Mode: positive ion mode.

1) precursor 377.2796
377.2814:999[C22H37N2O3+ (precursor)] 359.2694:473[C22H35N2O2+ loss of H2O] 342.2437:156[C22H32NO2+ loss of H2O + NH3] 375.2044:75 360.2614:69 261.1623:67 375.1628:63 175.0731:61 271.1691:57 121.1002:54 187.1119:49[C13H15O+] 264.0954:49 325.1844:47 355.1361:47
Annotation: Composition C22H37N2O3+; not identified further. Estimated probability 0.96. RT 4.6 min.

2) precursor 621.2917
621.2910:999[C33H41N4O8+ (precursor)] 603.2822:715[C33H39N4O7+ loss of H2O] 311.1377:551[C15H21NO6+•] 339.1326:365[C16H21NO7+•] 452.2185:362[C25H30N3O5+] 577.3013:356[C32H41N4O6+ loss of CO2] 338.1228:219 578.3101:209 462.2053:200[C31H28NO3+] 312.1387:164 337.1219:162[C24H17O2+] 313.1534:160[C15H23NO6+•] 619.3300:160 478.2060:159[C22H30N4O8+•]
Annotation: C33H41N4O8+; most likely C33H40N4O8 as [M+H]+. No structure assigned. Estimated probability 0.95. RT 3.9 min.

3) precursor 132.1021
86.0968:999[C5H12N+ loss of CH2O2] 132.1013:328[C6H14NO2+ (precursor)] 113.9646:108 86.9763:104 91.0536:104 95.9964:73
Annotation: C6H14NO2+; most likely C6H13NO2 as [M+H]+. No structure assigned. Class: Carboxylic acids and derivatives. Estimated probability 0.94. RT 5.3 min.
Candidates for C6H13NO2 [M+H]+, with the chance of each: Leucine, CC(C)CC(N)C(=O)O (0.36); something else (0.64)

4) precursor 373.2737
373.2743:999[C24H37O3+ (precursor)] 355.2625:911[C24H35O2+ loss of H2O] 356.2637:192 371.2578:123 213.1669:114 353.2501:99 159.1139:92 228.0468:88 119.0849:83[C9H11+] 199.1508:83 371.1796:80 131.0876:68 147.1170:67[C11H15+] 157.1032:65
Annotation: Composition C24H37O3+; not identified further. Estimated probability 1.00. RT 4.8 min.

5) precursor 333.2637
279.2314:999[C18H31O2+ loss of 3 H2O] 297.2438:588[C18H33O3+ loss of 2 H2O] 280.2359:298 298.2469:193 261.2212:156[C18H29O+ loss of H8O4] 137.1301:129 95.0855:123[C7H11+] 109.1017:92[C8H13+] 333.2606:82[C18H37O5+ (precursor)] 127.0732:57 133.1043:56 331.1678:54 296.2668:51 81.0691:50[C6H9+]
Annotation: C18H37O5+; most likely C18H36O5 as [M+H]+. No structure assigned. Estimated probability 0.94. RT 4.7 min.

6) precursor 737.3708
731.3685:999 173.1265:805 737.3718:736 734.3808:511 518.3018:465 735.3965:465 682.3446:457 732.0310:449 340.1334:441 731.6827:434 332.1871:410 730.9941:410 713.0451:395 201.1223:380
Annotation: No annotation. RT 3.8 min.

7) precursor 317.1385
281.1169:999[C18H17O3+ loss of 2 H2O] 133.0650:446[C9H9O+] 161.0611:215 282.1226:202 107.0502:159[C7H7O+] 187.0759:158[C12H11O2+] 239.1061:154[C16H15O2+ loss of C2H6O3] 263.1074:122[C18H15O2+ loss of 3 H2O] 145.0652:120[C10H9O+] 179.0688:103 205.0771:73 264.1103:71 299.1276:60[C18H19O4+ loss of H2O] 301.1208:50
Annotation: C18H21O5+; most likely C18H20O5 as [M+H]+. No structure assigned. Estimated probability 0.95. RT 3.1 min.

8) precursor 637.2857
637.2875:999[C33H41N4O9+ (precursor)] 452.2187:578[C25H30N3O5+] 619.2764:346[C33H39N4O8+ loss of H2O] 593.2966:338[C32H41N4O7+ loss of CO2] 311.1415:280[C21H17N3+•] 453.2207:172 620.2794:150 312.1456:137 337.1186:121[C19H17N2O4+] 313.1522:113 164.0717:110[C9H10NO2+] 496.2015:105[C30H28N2O5+•] 166.0841:101 339.1348:95[C19H19N2O4+]
Annotation: C33H41N4O9+; most likely C33H40N4O9 as [M+H]+. No structure assigned. Estimated probability 0.91. RT 3.0 min.
Candidates for C33H40N4O9 [M+H]+, with the chance of each: CC1=C(CCC(=O)O)C(=Cc2[nH]c(CC3NC(=O)C(C(O)CO)=C3C)c(C)c2CCC(=O)O)N=C1C=C1NC(=O)C(C)=C1CCO (in silico) (0.06); Cc1c(C=O)[nH]c(Cc2[nH]c3c(c2C)C(=O)C(C(=O)O)C3c2[nH]c(CC3NC(=O)C(CO)C3C)c(C)c2CCC(=O)O)c1CCO (in silico) (0.04); something else (0.90)

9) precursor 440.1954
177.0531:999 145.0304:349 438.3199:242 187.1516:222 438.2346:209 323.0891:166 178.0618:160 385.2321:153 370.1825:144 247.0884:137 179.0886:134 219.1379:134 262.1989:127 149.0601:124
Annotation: Unknown. RT 4.5 min.

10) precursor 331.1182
149.0599:999[C9H9O2+] 313.1061:752[C18H17O5+ loss of H2O] 331.1193:567[C18H19O6+ (precursor)] 123.0438:182[C7H7O2+] 161.0595:163[C10H9O2+] 314.1117:158 165.0523:129 150.0632:110 295.0970:85[C18H15O4+ loss of 2 H2O] 329.2197:69 137.0617:50 267.1081:48 173.0890:44 296.0948:43
Annotation: C18H19O6+; most likely C18H18O6 as [M+H]+. No structure assigned. Estimated probability 0.94. RT 2.8 min.
Candidates for C18H18O6 [M+H]+, with the chance of each: 3,4-bis[(3,4-dihydroxyphenyl)methyl]oxolan-2-one, O=C1OCC(Cc2ccc(O)c(O)c2)C1Cc1ccc(O)c(O)c1 (0.13); O=C1OCC(Cc2cc(O)cc(O)c2)C1Cc1cc(O)cc(O)c1 (in silico) (0.06); something else (0.81)

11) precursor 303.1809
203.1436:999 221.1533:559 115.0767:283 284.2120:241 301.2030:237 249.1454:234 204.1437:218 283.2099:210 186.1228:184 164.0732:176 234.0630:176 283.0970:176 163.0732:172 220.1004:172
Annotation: No annotation. RT 2.9 min.

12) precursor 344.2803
308.2586:999[C19H34NO2+ loss of 2 H2O] 326.2680:631[C19H36NO3+ loss of H2O] 309.2648:303 291.2349:243 327.2730:216 159.0809:156[C11H11O+] 82.0647:134[C5H8N+] 285.1447:131 125.0902:120 154.1250:120 278.2538:117 81.0666:104 121.1029:101 173.1184:101[C9H17O3+]
Annotation: Composition C19H38NO4+; not identified further. Estimated probability 0.97. RT 4.0 min.

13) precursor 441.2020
177.0550:999[C10H9O3+ feruloyl acylium] 441.2017:641[C24H29N2O6+ (precursor)] 265.1550:459[C14H21N2O3+ from *NCCCCNC(=O)C=Cc1ccc(O)c(OC)c1] 145.0289:218[C9H5O2+] 178.0578:74 291.1347:66[C15H19N2O4+ from *C(=O)NCCCCNC(=O)C=Cc1ccc(O)c(OC)c1] 149.0597:56[C9H9O2+ from *C=Cc1ccc(O)c(OC)c1] 266.1569:54 117.0336:33[C8H5O+] 248.1296:30[C14H18NO3+ from *CCCCNC(=O)C=Cc1ccc(O)c(OC)c1] 146.0316:21
Annotation: [M+H]+, C24H28N2O6, COc1cc(C=CC(=O)NCCCCNC(=O)C=Cc2ccc(O)c(OC)c2)ccc1O, Diferuloyl putrescine [level 2]. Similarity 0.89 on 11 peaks. RT 3.9 min.

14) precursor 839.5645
431.2748:999[C33H35+] 432.2801:357 632.9141:136 632.4110:105 839.5640:75[C48H80NaO10+ (precursor)] 447.2470:55 633.9109:51 837.0526:48 433.2825:46 448.2458:35 633.4280:33 837.4591:32 200.1085:29 836.5022:29
Annotation: Composition C48H80NaO10+; not identified further. Estimated probability 1.00. RT 5.2 min.

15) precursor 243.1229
225.1130:999[C12H17O4+ loss of H2O] 179.1068:647[C11H15O2+ loss of CH2O2 + H2O] 119.0863:350[C9H11+] 165.0920:346[C10H13O2+ loss of C2H6O3] 207.1011:311[C12H15O3+ loss of 2 H2O] 227.1273:151 243.1238:147[C12H19O5+ (precursor)] 121.1035:141 137.0980:111 133.1003:64 209.1139:61 189.0903:56[C12H13O2+ loss of 3 H2O] 137.0645:55 191.1071:55
Annotation: C12H19O5+; most likely C12H18O5 as [M+H]+. No structure assigned. Estimated probability 0.94. RT 2.6 min.
Candidates for C12H18O5 [M+H]+, with the chance of each: O=C(O)CCC12CCCCC1(O)OC(=O)CC2 (0.10); O=C(O)CCC1(CCC(=O)O)CCCCC1=O (0.09); O=C(O)CCCCC1C(=O)CCC1CC(=O)O (in silico) (0.07); CC1CCC(CC(=O)O)C(CCC(=O)O)C1=O (0.05); 3-[3-(2-carboxyethyl)-2-oxocyclohexyl]propanoic acid, O=C(O)CCC1CCCC(CCC(=O)O)C1=O (0.04); something else (0.65)

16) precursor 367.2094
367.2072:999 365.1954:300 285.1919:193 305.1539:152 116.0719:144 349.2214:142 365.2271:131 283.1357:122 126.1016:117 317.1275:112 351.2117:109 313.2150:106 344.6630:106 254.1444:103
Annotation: Unknown. RT 3.6 min.

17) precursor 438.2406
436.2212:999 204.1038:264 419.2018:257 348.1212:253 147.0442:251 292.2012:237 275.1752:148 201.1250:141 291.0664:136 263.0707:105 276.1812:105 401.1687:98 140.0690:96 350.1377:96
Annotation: Unknown. RT 2.9 min.

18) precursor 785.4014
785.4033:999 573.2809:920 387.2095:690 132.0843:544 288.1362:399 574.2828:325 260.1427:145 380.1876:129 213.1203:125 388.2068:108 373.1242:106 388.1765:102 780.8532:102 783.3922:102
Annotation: Unknown. RT 3.6 min.

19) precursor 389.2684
371.2571:999[C24H35O3+ loss of H2O] 389.2674:384[C24H37O4+ (precursor)] 353.2517:281 372.2664:175[C24H36O3+•] 211.1510:149 354.2573:120 315.2131:94 169.1046:91 355.2555:90 109.1016:87[C8H13+] 387.1880:86 183.1100:85 161.1002:84 121.1013:80[C9H13+]
Annotation: Composition C24H37O4+; not identified further. Estimated probability 0.99. RT 4.2 min.
Candidates for C24H36O4 [M+H]+, with the chance of each: 3,12-Diketocholanic acid, CC(CCC(=O)O)C1CCC2C3CCC4CC(=O)CCC4(C)C3CC(=O)C12C (0.21); 3beta-Hydroxy-11-oxo-5beta-chol-8-en-24-oic Acid, CC(CCC(=O)O)C1CCC2C3=C(C(=O)CC21C)C1(C)CCC(O)CC1CC3 (0.09); 3beta-Hydroxy-7-oxochol-5-en-24-oic Acid, CC(CCC(=O)O)C1CCC2C3C(=O)C=C4CC(O)CCC4(C)C3CCC12C (0.06); 3,11-Dioxo-5beta-cholan-24-oic Acid, CC(CCC(=O)O)C1CCC2C3CCC4CC(=O)CCC4(C)C3C(=O)CC12C (0.05); 3alpha-Hydroxy-15-oxo-5beta-chol-8-en-24-oic Acid, CC(CCC(=O)O)C1CC(=O)C2C3=C(CCC21C)C1(C)CCC(O)CC1CC3 (0.04); something else (0.55)

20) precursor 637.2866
637.2872:999[C33H41N4O9+ (precursor)] 452.2189:468[C25H30N3O5+] 593.2954:342[C32H41N4O7+ loss of CO2] 311.1405:329[C18H19N2O3+] 619.2808:329 453.2204:192 164.0734:165 339.1317:165 312.1433:161 478.1960:157[C26H28N3O6+] 313.1574:143[C21H19N3+•] 594.2985:138 620.2820:132 337.1172:108[C19H17N2O4+]
Annotation: C33H41N4O9+; most likely C33H40N4O9 as [M+H]+. No structure assigned. Estimated probability 0.91. RT 3.1 min.
Candidates for C33H40N4O9 [M+H]+, with the chance of each: CC1=C(CCC(=O)O)C(=Cc2[nH]c(CC3NC(=O)C(C(O)CO)=C3C)c(C)c2CCC(=O)O)N=C1C=C1NC(=O)C(C)=C1CCO (in silico) (0.06); Cc1c(C=O)[nH]c(Cc2[nH]c3c(c2C)C(=O)C(C(=O)O)C3c2[nH]c(CC3NC(=O)C(CO)C3C)c(C)c2CCC(=O)O)c1CCO (in silico) (0.04); something else (0.90)

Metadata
Source: Mus musculus
Mass spectrometer: maXis
Study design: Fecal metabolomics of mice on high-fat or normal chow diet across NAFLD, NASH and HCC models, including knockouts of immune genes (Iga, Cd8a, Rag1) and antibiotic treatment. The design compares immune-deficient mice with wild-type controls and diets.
Sample: health: FVB none; antibiotics: none; material: feces; time: 5 months; treatment: normal chow diet; extract: ethanol-water (9:1); method: reverse phase C18, ESI positive, maXis Impact HD; strain: FVB
Title: Steatohepatitis progresses to cancer via immunosuppression of HCC directed CD8+ T cells
MassIVE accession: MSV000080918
